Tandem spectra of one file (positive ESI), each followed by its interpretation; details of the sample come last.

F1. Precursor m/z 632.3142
  (86.097, 8.2) <C5H12N+>
  (102.055, 33.1) <C4H8NO2+>
  (132.101, 25.3) <C6H14NO2+>
  (197.128, 54.0) <C10H17N2O2+>
  (198.131, 8.1)
  (213.086, 13.5) <C9H13N2O4+>
  (215.139, 100.0) <C10H19N2O3+>
  (216.143, 8.6)
  (225.123, 31.9) <C11H17N2O3+>
  (231.097, 18.8) <C9H15N2O5+>
  (241.083, 26.3)
  (243.134, 90.2) <C11H19N2O4+>
  (244.138, 9.9)
  (259.092, 36.9) <C10H15N2O6+>
  (261.145, 7.1) <C11H21N2O5+>
  (326.170, 10.5) <C15H24N3O5+>
  (354.167, 35.2) <C16H24N3O6+>
  (372.174, 36.1)
  (373.181, 6.6) <C13H29N2O10+>
  (383.081, 6.3)
  (390.186, 7.3)
  (501.219, 6.2) <C21H33N4O10+>
Call: C27H46N5O12+; most likely C27H45N5O12 as [M+H]+. No structure assigned. Class: Carboxylic acids and derivatives. Estimated probability 0.99. RT = 236 s

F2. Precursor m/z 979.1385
  (177.055, 4.2) <C10H9O3+>
  (181.008, 4.2)
  (199.021, 6.8) <C6H8NaO6+>
  (303.051, 7.9) <C15H11O7+>
  (325.033, 79.2) <C15H10NaO7+>
  (326.035, 10.0)
  (327.041, 3.1)
  (333.096, 6.9) <C17H17O7+>
  (433.109, 3.3)
  (501.064, 100.0) <C21H18NaO13+>
  (502.072, 22.9) <C21H19NaO13+•>
  (503.051, 5.5)
  (521.039, 3.2)
  (629.051, 11.4)
  (805.099, 6.4)
  (977.533, 6.6)
Call: Composition C42H36NaO26+; not identified further. Class: Flavonoids. Estimated probability 0.98. RT = 247 s

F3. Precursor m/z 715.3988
  (86.097, 33.5) <C5H12N+>
  (200.139, 27.1) <C9H18N3O2+>
  (216.100, 16.5) <C9H10N7+>
  (226.083, 15.1)
  (228.134, 100.0) <C10H18N3O3+>
  (229.135, 14.2)
  (244.094, 67.2) <C10H10N7O+>
  (339.164, 13.0)
  (357.177, 49.6)
  (358.136, 23.1)
  (358.185, 15.6)
  (426.197, 27.5)
  (454.192, 27.0)
  (471.217, 72.4)
  (472.224, 21.5)
  (522.264, 16.2) <C20H38N6O10+•>
  (539.287, 14.9)
  (556.310, 27.0) <C24H42N7O8+>
  (567.280, 16.0)
  (584.303, 50.1) <C25H42N7O9+>
  (585.298, 18.6) <C24H41N8O9+>
  (715.401, 27.6) <C31H55N8O11+ (precursor)>
Call: C31H55N8O11+; most likely C31H54N8O11 as [M+H]+. No structure assigned. Estimated probability 0.98. RT = 251 s

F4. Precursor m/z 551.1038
  (70.068, 3.5)
  (110.071, 3.9)
  (113.071, 3.1)
  (127.040, 3.0)
  (159.030, 12.8)
  (229.157, 4.4)
  (281.080, 3.2)
  (303.050, 100.0) <C15H11O7+>
  (304.054, 17.3)
  (494.001, 3.0)
  (548.359, 3.0)
  (549.207, 3.2)
Call: Putatively Quercetin 3-O-malonylglucoside (C24H22O15, [M+H]+): O=C(O)CC(=O)OCC1OC(Oc2c(-c3ccc(O)c(O)c3)oc3cc(O)cc(O)c3c2=O)C(O)C(O)C1O Isomers are not excluded. Class: Flavonoids. RT = 255 s

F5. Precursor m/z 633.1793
  (153.019, 1.0)
  (303.048, 0.6) <C13H12NaO7+>
  (303.088, 4.0)
  (304.088, 0.8)
  (325.072, 3.2) <C18H13O6+>
  (326.075, 1.1)
  (331.100, 12.6) <C12H20NaO9+>
  (332.103, 2.0)
  (337.052, 1.1)
  (343.082, 0.6) <C18H15O7+>
  (359.046, 0.8) <C10H15O14+>
  (377.048, 1.0) <C15H14NaO10+>
  (465.104, 0.7) <C21H21O12+>
  (476.108, 0.9)
  (483.108, 3.9)
  (484.114, 1.3)
  (487.118, 2.0)
  (488.122, 0.8)
  (631.167, 0.8)
  (633.180, 100.0) <C28H34NaO15+ (precursor)>
Call: [M+Na]+ of C28H34O15: Hesperidin, COc1ccc(C2CC(=O)c3c(O)cc(OC4OC(COC5OC(C)C(O)C(O)C5O)C(O)C(O)C4O)cc3O2)cc1O, or an isomer much like it. Class: Flavonoids. Estimated probability 0.91. RT = 261 s.
Candidates for C28H34O15 [M+Na]+, with the chance of each: Hesperidin, COc1ccc(C2CC(=O)c3c(O)cc(OC4OC(COC5OC(C)C(O)C(O)C5O)C(O)C(O)C4O)cc3O2)cc1O, p=0.22; Clematin, COc1cc(C2CC(=O)c3c(O)cc(OC4OC(COC5OC(C)C(O)C(O)C5O)C(O)C(O)C4O)cc3O2)ccc1O, p=0.09; Neohesperidin, COc1ccc(C2CC(=O)c3c(O)cc(OC4OC(CO)C(O)C(O)C4OC4OC(C)C(O)C(O)C4O)cc3O2)cc1O, p=0.05; none of these, p=0.64

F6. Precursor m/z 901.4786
  (115.073, 4.6)
  (129.055, 9.5) <C6H9O3+>
  (147.065, 10.1) <C6H11O4+>
  (245.118, 4.9) <C15H17O3+>
  (251.180, 29.8) <C19H23+>
  (252.182, 6.9)
  (269.191, 100.0) <C19H25O+>
  (270.194, 15.5)
  (281.226, 4.8) <C21H29+>
  (287.201, 65.5) <C19H27O2+>
  (288.205, 15.0)
  (299.236, 5.5) <C21H31O+>
  (395.295, 9.6) <C27H39O2+>
  (413.300, 7.5)
  (431.313, 6.4)
  (449.254, 7.3) <C25H37O7+>
  (593.365, 5.3)
  (595.308, 10.0)
  (596.313, 4.6)
  (739.430, 12.6)
  (740.424, 4.6)
  (901.482, 17.4) <C45H73O18+ (precursor)>
Call: Composition C45H73O18+; not identified further. Class: Steroids and steroid derivatives. Estimated probability 0.97. RT = 264 s.
Candidates, with the chance of each: CC(CCC1(O)OC2CC3C4CC=C5CC(O)CC(OC6OC(CO)C(O)C(O)C6O)C5(C)C4CCC3(C)C2C1C)COC1OC(CO)C(O)C(O)C1OC1OC(C)C(O)C(O)C1O as [M+H-H2O]+, p=0.15; CC(CCC1(O)OC2CC3C4CC=C5CC(O)CC(OC6OC(CO)C(O)C(O)C6OC6OC(C)C(O)C(O)C6O)C5(C)C4CCC3(C)C2C1C)COC1OC(CO)C(O)C(O)C1O as [M+H-H2O]+, p=0.09; CC(CCC1(O)OC2CC3C4=CC=C5CC(OC6OC(CO)C(O)C(O)C6OC6OC(C)C(O)C(O)C6O)CCC5(C)C4CCC3(C)C2C1C)COC1OC(CO)C(O)C(O)C1O as [M+H]+, p=0.08; CC1CCC2(OC1)OC1CC3C4CC=C5CC(OC6OC(CO)C(O)C(OC7OC(CO)C(O)C(O)C7O)C6OC6OC(C)C(O)C(O)C6O)CC(O)C5(C)C4CCC3(C)C1C2C as [M+H]+, p=0.04; CC(CCC1(O)OC2CC3C4CC=C5CC(OC6OC(CO)C(O)C(O)C6OC6OC(C)C(O)C(O)C6O)CC(O)C5(C)C4CCC3(C)C2C1C)COC1OC(CO)C(O)C(O)C1O as [M+H-H2O]+ (in silico), p=0.03; none of these, p=0.61

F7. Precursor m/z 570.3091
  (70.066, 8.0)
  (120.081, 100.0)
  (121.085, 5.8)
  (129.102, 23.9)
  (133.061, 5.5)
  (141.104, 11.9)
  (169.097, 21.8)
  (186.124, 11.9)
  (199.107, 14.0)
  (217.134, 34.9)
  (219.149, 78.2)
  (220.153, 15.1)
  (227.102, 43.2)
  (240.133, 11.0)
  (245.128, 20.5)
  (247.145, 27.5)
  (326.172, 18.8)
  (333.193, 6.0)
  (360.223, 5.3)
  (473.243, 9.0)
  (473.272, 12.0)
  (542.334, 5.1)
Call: Unknown. RT = 274 s

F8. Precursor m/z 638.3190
  (70.065, 14.4) <C4H8N+>
  (120.081, 16.2) <C8H10N+>
  (166.087, 16.6) <C9H12NO2+>
  (199.109, 26.7)
  (201.124, 14.8) <C9H17N2O3+>
  (217.133, 31.0)
  (227.103, 100.0) <C10H15N2O4+>
  (228.107, 16.1)
  (245.128, 46.9) <C14H17N2O2+>
  (246.130, 12.2)
  (265.154, 18.7) <C12H19N5O2+•>
  (326.173, 41.6)
  (327.181, 10.8)
  (374.170, 60.6) <C16H26N2O8+•>
  (375.175, 18.0)
  (387.081, 8.8)
  (445.244, 32.8) <C23H33N4O5+>
  (473.240, 29.1) <C24H33N4O6+>
  (474.242, 13.2)
  (491.253, 30.0)
  (602.021, 11.1)
  (638.317, 47.0) <C33H44N5O8+ (precursor)>
Call: C33H44N5O8+; most likely C33H43N5O8 as [M+H]+. No structure assigned. Estimated probability 0.99. RT = 276 s.
Candidates for C33H43N5O8 [M+H]+, with the chance of each: CC(C)C(NC(=O)C(CCC(=O)O)NC(=O)C1CCCN1C(=O)C(N)Cc1ccccc1)C(=O)NC(Cc1ccccc1)C(=O)O (in silico), p=0.22; none of these, p=0.78

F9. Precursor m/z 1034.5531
  (145.043, 2.0)
  (163.060, 3.6) <C6H11O5+>
  (295.103, 2.3) <C11H19O9+>
  (416.351, 7.2) <C27H46NO2+>
  (1034.552, 100.0) <C50H84NO21+ (precursor)>
Call: [M+H]+ of C50H83NO21: Tomatine, CC1CCC2(NC1)OC1CC3C4CCC5CC(OC6OC(CO)C(OC7OC(CO)C(O)C(OC8OCC(O)C(O)C8O)C7OC7OC(CO)C(O)C(O)C7O)C(O)C6O)CCC5(C)C4CCC3(C)C1C2C, or an isomer much like it. Class: Steroids and steroid derivatives. Estimated probability 0.93. RT = 288 s.
Candidates for C50H83NO21 [M+H]+, with the chance of each: Tomatine, CC1CCC2(NC1)OC1CC3C4CCC5CC(OC6OC(CO)C(OC7OC(CO)C(O)C(OC8OCC(O)C(O)C8O)C7OC7OC(CO)C(O)C(O)C7O)C(O)C6O)CCC5(C)C4CCC3(C)C1C2C, p=0.44; CC1CCC2(NC1)OC1CC3C4CCC5CC(OC6OC(CO)C(OC7OC(CO)C(OC8OCC(O)C(O)C8O)C(O)C7OC7OC(CO)C(O)C(O)C7O)C(O)C6O)CCC5(C)C4CCC3(C)C1C2C, p=0.06; CC1CCC2(NC1)OC1CC3C4CCC5CC(OC6OC(CO)C(OC7OC(CO)C(O)C(OC8OCC(O)C(O)C8O)C7O)C(O)C6OC6OC(CO)C(O)C(O)C6O)CCC5(C)C4CCC3(C)C1C2C, p=0.04; none of these, p=0.46

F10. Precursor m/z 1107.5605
  (141.018, 18.4) <C6H5O4+>
  (163.060, 39.0) <C6H11O5+>
  (193.161, 7.1)
  (207.174, 7.9)
  (233.188, 8.1)
  (321.082, 10.9) <C12H17O10+>
  (326.207, 15.4)
  (339.088, 8.4)
  (381.316, 34.3) <C27H41O+>
  (382.316, 7.2)
  (421.346, 59.9) <C30H45O+>
  (422.351, 19.9)
  (423.358, 8.5)
  (439.358, 100.0) <C30H47O2+>
  (440.361, 37.5)
  (457.374, 13.6)
  (458.372, 8.7)
  (571.404, 15.0)
  (597.381, 15.1)
  (598.382, 8.3)
  (615.390, 10.5) <C36H55O8+>
  (1104.638, 9.0)
Call: Level 3: C53H86O24 | [M+H]+ | CC1(C)CC2C3=CCC4C5(C)CCC(OC6OC(C(=O)O)C(O)C(O)C6OC6OC(CO)C(O)C(O)C6O)C(C)(CO)C5CCC4(C)C3(C)CCC2(C)C(OC2OCC(O)C(OC3OC(CO)C(O)C(O)C3O)C2O)C1O or isomer. (Prenol lipids). RT = 300 s

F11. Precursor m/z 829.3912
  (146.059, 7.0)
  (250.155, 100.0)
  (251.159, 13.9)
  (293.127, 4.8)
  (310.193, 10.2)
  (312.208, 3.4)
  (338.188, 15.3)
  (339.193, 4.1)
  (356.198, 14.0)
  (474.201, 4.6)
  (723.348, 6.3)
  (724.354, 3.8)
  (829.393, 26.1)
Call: Unknown. RT = 314 s

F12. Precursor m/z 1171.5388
  (105.018, 35.8) <C3H5O4+>
  (111.044, 25.0) <C6H7O2+>
  (127.039, 38.4) <C6H7O3+>
  (129.055, 35.1) <C6H9O3+>
  (145.050, 46.9) <C6H9O4+>
  (147.065, 52.2) <C6H11O4+>
  (213.040, 31.7) <C9H9O6+>
  (231.050, 68.3) <C9H11O7+>
  (237.075, 25.1) <C12H13O5+>
  (239.091, 26.8) <C12H15O5+>
  (249.060, 100.0) <C9H13O8+>
  (255.087, 29.9) <C12H15O6+>
  (257.102, 27.5) <C12H17O6+>
  (271.242, 29.4) <C20H31+>
  (293.124, 78.2) <C12H21O8+>
  (309.119, 22.4) <C12H21O9+>
  (315.108, 24.6) <C14H19O8+>
  (341.087, 32.6) <C15H17O9+>
  (359.097, 51.4) <C15H19O10+>
  (377.108, 32.6) <C15H21O11+>
  (395.119, 59.1) <C15H23O12+>
  (411.114, 26.5) <C15H23O13+>
Call: Composition C53H87O28+; not identified further. Class: Prenol lipids. Estimated probability 0.91. RT = 315 s

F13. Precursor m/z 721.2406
  (85.028, 40.4) <C4H5O2+>
  (105.019, 53.8) <C3H5O4+>
  (109.029, 24.1) <C6H5O2+>
  (111.044, 40.8) <C6H7O2+>
  (127.040, 100.0) <C6H7O3+>
  (129.055, 72.3) <C6H9O3+>
  (145.050, 74.5) <C6H9O4+>
  (147.065, 74.2) <C6H11O4+>
  (153.055, 19.5) <C8H9O3+>
  (189.040, 28.5) <C7H9O6+>
  (213.039, 31.4) <C9H9O6+>
  (231.050, 79.6) <C9H11O7+>
  (237.076, 34.5) <C12H13O5+>
  (239.092, 49.2) <C12H15O5+>
  (249.060, 84.7) <C9H13O8+>
  (255.087, 20.9) <C12H15O6+>
  (257.102, 33.0) <C12H17O6+>
  (275.113, 29.9) <C12H19O7+>
  (293.124, 46.4) <C12H21O8+>
  (315.106, 17.9)
  (341.087, 19.6) <C15H17O9+>
  (359.098, 25.4) <C15H19O10+>
Call: Composition C27H45O22+; not identified further. Class: Organooxygen compounds. Estimated probability 0.92. RT = 315 s

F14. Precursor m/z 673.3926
  (165.089, 4.3) <C8H14NaO2+>
  (185.042, 6.1) <C6H10NaO5+>
  (511.343, 11.3) <C32H47O5+>
  (512.346, 6.0) <C30H49NaO5+•>
  (673.392, 100.0) <C36H58NaO10+ (precursor)>
Call: C36H58NaO10+; most likely C36H58O10 as [M+Na]+. No structure assigned. Class: Prenol lipids. Estimated probability 0.95. RT = 318 s.
Candidates for C36H58O10 [M+Na]+, with the chance of each: Pedunculoside, CC1CCC2(C(=O)OC3OC(CO)C(O)C(O)C3O)CCC3(C)C(=CCC4C5(C)CCC(O)C(C)(CO)C5CCC43C)C2C1(C)O, p=0.07; CC1C(CO)CCC2(C(=O)OC3OC(CO)C(O)C(O)C3O)CCC3(C)C(=CCC4C5(C)CC(O)C(O)C(C)(C)C5CCC43C)C12, p=0.04; Rosamultin, CC1CCC2(C(=O)OC3OC(CO)C(O)C(O)C3O)CCC3(C)C(=CCC4C5(C)CC(O)C(O)C(C)(C)C5CCC43C)C2C1(C)O, p=0.03; none of these, p=0.86

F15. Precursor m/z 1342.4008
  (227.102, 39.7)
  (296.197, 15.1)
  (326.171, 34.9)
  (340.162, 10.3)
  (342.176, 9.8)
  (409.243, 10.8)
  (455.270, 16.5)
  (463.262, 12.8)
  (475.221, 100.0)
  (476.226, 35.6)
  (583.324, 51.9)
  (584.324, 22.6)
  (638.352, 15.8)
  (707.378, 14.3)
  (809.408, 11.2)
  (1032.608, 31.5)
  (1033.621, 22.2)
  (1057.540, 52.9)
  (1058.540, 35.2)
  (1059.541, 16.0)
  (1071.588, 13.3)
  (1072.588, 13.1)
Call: Not annotated. RT = 340 s

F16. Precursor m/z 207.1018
  (91.054, 18.6) <C7H7+>
  (103.055, 7.6) <C8H7+>
  (107.049, 25.9) <C7H7O+>
  (115.054, 100.0) <C9H7+ loss of C3H8O3>
  (116.059, 9.5)
  (117.069, 23.9) <C9H9+ loss of C3H6O3>
  (119.086, 18.2) <C9H11+ loss of C3H4O3>
  (128.063, 23.8) <C10H8+•>
  (129.070, 20.7) <C10H9+ loss of C2H6O3>
  (131.049, 23.2) <C9H7O+ loss of C3H8O2>
  (132.057, 61.7) <C9H8O+•>
  (143.048, 14.5) <C10H7O+ loss of C2H8O2>
  (145.064, 15.3) <C10H9O+ loss of C2H6O2>
  (146.072, 22.2) <C10H10O+•>
  (147.080, 57.5) <C10H11O+ loss of C2H4O2>
  (160.051, 9.8)
  (161.058, 9.0)
  (163.075, 7.7) <C10H11O2+ loss of C2H4O>
  (165.022, 9.8)
  (175.075, 46.0) <C11H11O2+ loss of CH4O>
  (177.053, 11.5)
  (207.101, 15.3) <C12H15O3+ (precursor)>
Call: Composition C12H15O3+; not identified further. Estimated probability 1.00. RT = 353 s.
Candidates for C12H14O3 [M+H]+, with the chance of each: 1,3-dimethoxy-5,6-dihydronaphthalen-2-ol, COc1cc2c(c(OC)c1O)C=CCC2, p=0.07; 4-[(1E)-buta-1,3-dienyl]-2,6-dimethoxyphenol, C=CC=Cc1cc(OC)c(O)c(OC)c1, p=0.05; none of these, p=0.88

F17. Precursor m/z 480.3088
  (83.086, 3.9)
  (95.085, 4.2) <C7H11+>
  (98.984, 3.4)
  (104.107, 9.5) <C5H14NO+>
  (121.102, 4.0)
  (125.001, 3.5)
  (135.117, 4.3) <C10H15+>
  (155.010, 6.1) <C3H8O5P+>
  (184.074, 6.3) <C5H15NO4P+>
  (265.256, 3.8)
  (308.295, 17.7) <C20H38NO+>
  (309.299, 5.4)
  (339.289, 100.0) <C21H39O3+>
  (340.293, 34.0)
  (341.298, 4.8)
Call: Composition C23H47NO7P+; not identified further. Class: Glycerophospholipids. Estimated probability 1.00. RT = 437 s

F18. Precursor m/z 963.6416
  (216.066, 3.6)
  (310.306, 4.8)
  (341.306, 83.0) <C21H41O3+>
  (342.310, 19.0)
  (343.309, 3.3)
  (421.274, 7.0)
  (464.314, 29.3) <C23H47NO6P+>
  (465.317, 8.4)
  (482.325, 100.0) <C23H49NO7P+>
  (483.329, 30.4)
  (484.333, 8.5)
  (526.285, 6.0)
Call: Composition C46H97N2O14P2+; not identified further. Class: Glycerophospholipids. Estimated probability 0.95. RT = 462 s

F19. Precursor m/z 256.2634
  (88.076, 11.7) <C4H10NO+>
  (102.091, 11.2) <C5H12NO+>
  (121.101, 3.1) <C9H13+>
  (158.153, 3.9) <C9H20NO+ loss of C7H14>
  (256.264, 100.0) <C16H34NO+ (precursor)>
Call: C16H34NO+; most likely C16H33NO as [M+H]+. No structure assigned. Estimated probability 0.90. RT = 506 s

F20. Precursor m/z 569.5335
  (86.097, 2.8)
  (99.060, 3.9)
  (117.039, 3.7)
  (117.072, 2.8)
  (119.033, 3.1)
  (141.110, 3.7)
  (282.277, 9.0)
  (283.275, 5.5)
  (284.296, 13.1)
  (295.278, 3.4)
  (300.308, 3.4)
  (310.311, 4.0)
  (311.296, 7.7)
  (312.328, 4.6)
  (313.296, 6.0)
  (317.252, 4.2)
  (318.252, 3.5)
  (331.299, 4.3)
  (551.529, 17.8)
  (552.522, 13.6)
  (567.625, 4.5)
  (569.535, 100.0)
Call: No confident match or formula. RT = 541 s

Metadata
Source given for the study: food metagenome
MS platform: maXis
Preparation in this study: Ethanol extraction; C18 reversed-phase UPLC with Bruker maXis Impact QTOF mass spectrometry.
Study design: Untargeted metabolomics of food samples from a human diet study, extracted with ethanol and analysed by LC-MS on a QTOF instrument.
Method: C18 RP-UPLC, Bruker maXis Impact QTOF
Material: food
Extract: ethanol
Study: ONR - Human Diet - QTOF
